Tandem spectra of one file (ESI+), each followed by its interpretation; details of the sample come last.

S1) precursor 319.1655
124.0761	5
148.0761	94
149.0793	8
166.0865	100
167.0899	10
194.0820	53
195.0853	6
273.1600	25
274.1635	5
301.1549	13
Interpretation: C17H23N2O4+; most likely C17H22N2O4 as [M+H]+. No structure assigned. RT = 176 s

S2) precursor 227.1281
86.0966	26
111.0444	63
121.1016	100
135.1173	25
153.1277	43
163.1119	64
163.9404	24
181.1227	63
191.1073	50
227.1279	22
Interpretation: The ion is best explained as C12H19O4+. RT = 180 s

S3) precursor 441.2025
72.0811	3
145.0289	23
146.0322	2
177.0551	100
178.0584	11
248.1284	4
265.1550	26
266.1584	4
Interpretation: [M+H]+, C24H28N2O6, COc1cc(C=CC(=O)NCCCCNC(=O)C=Cc2ccc(O)c(OC)c2)ccc1O, Diferuloyl putrescine [level 2]. Class: Phenols. RT = 190 s

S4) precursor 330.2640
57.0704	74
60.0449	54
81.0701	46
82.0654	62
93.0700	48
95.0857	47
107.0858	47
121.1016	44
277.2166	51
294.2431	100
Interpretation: C18H36NO4+; most likely C18H35NO4 as [M+H]+. No structure assigned. RT = 191 s

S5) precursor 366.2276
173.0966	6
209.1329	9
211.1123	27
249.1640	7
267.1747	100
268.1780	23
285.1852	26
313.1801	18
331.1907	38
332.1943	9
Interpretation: C20H32NO5+; most likely C20H28O5 as [M+NH4]+. No structure assigned. RT = 193 s

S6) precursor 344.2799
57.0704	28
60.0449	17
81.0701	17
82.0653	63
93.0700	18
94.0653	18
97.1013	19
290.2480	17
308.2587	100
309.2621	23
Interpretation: Composition C19H38NO4+; not identified further. RT = 195 s

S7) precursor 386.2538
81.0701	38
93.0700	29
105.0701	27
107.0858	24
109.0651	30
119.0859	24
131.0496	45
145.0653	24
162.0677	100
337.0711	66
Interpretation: C20H36NO6+; most likely C20H32O6 as [M+NH4]+. No structure assigned. RT = 200 s

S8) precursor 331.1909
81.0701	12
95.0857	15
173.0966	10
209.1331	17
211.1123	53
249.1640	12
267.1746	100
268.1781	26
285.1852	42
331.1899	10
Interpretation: Composition C20H27O4+; not identified further. RT = 201 s

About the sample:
Organism: Mus musculus
Instrument: Q-Exactive
Genotype: Apoe knockout
Material: feces
Project: ApoEKO IHC mousegut
